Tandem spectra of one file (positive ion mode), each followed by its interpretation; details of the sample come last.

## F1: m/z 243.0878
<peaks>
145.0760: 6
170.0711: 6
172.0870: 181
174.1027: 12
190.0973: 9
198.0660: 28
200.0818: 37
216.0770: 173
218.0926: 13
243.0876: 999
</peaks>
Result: [M+H]+ of lumichrome (C12H10N4O2); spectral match. Cc1cc2nc3nc(O)nc(O)c3nc2cc1C. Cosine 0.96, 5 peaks. tR 5.3 min.
Peaks:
172.0870 C10H10N3+ loss of C2HNO2
198.0660 C11H8N3O+ loss of CH3NO
200.0818 C11H10N3O+ loss of HNCO
216.0770 C11H10N3O2+ loss of HCN
243.0876 C12H11N4O2+ (precursor)

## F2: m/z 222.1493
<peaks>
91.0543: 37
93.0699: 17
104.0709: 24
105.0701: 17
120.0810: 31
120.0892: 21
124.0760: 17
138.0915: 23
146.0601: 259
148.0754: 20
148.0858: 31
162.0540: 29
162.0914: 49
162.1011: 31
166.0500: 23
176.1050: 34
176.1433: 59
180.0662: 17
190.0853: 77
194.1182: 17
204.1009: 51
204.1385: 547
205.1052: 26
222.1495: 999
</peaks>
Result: Ion formula C13H20NO2+; adduct and structure open. tR 5.3 min.
Peaks:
91.0543 C7H7+ loss of C6H13NO2
104.0709 C4H10NO2+ loss of C9H10
120.0810 C8H10N+ loss of C5H10O2
138.0915 C8H12NO+ loss of C5H8O
162.0914 C10H12NO+ loss of C3H8O
176.1433 C12H18N+ loss of CH2O2
204.1385 C13H18NO+ loss of H2O
222.1495 C13H20NO2+ (precursor)

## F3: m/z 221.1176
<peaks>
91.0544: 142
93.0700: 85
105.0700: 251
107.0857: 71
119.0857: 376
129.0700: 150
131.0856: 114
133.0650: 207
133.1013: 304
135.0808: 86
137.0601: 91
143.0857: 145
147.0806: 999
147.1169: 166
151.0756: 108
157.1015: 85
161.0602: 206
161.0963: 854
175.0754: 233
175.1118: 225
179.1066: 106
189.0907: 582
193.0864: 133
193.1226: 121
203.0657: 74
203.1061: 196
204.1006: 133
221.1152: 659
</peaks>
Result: No annotation. tR 5.3 min.

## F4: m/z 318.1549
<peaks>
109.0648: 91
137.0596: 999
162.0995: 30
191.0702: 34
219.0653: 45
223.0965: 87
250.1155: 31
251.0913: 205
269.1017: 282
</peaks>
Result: Ion C14H24NO7+, likely [M+NH4]+ of C14H20O7; structure open. tR 5.3 min.
Chance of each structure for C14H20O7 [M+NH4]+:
COC12CC3OC(C)(C1O)C1(O2)C(C)OC(=O)CC31OC, p=0.14
not listed, p=0.86
Peaks:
109.0648 C7H9O+
137.0596 C8H9O2+ loss of C6H15NO5
219.0653 C12H11O4+ loss of C2H13NO3
223.0965 C12H15O4+ loss of C2H9NO3
251.0913 C13H15O5+ loss of CH9NO2
269.1017 C13H17O6+ loss of CH7NO

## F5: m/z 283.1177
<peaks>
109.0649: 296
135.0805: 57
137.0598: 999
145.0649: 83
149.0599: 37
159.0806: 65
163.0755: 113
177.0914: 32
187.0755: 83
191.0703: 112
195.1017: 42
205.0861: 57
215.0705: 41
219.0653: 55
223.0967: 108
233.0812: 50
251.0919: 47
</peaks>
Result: Ion C14H19O6+, likely [M+H]+ of C14H18O6; structure open. tR 5.3 min.
Peaks:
109.0649 C7H9O+ loss of C7H10O5
135.0805 C9H11O+ loss of C5H8O5
137.0598 C8H9O2+ loss of C6H10O4
145.0649 C10H9O+ loss of C4H10O5
159.0806 C11H11O+ loss of C3H8O5
163.0755 C10H11O2+ loss of C4H8O4
187.0755 C12H11O2+ loss of C2H8O4
191.0703 C11H11O3+ loss of C3H8O3
195.1017 C11H15O3+ loss of C3H4O3
205.0861 C12H13O3+ loss of C2H6O3
215.0705 C13H11O3+ loss of CH8O3
219.0653 C12H11O4+ loss of C2H8O2
223.0967 C12H15O4+ loss of C2H4O2
233.0812 C13H13O4+ loss of CH6O2
251.0919 C13H15O5+ loss of CH4O

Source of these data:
Source given for the study: environmental samples
Mass spectrometer: Q Exactive
Sample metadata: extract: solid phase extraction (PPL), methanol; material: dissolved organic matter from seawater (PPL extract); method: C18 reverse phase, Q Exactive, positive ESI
Data set: Lab ETNP 2017 and 2018
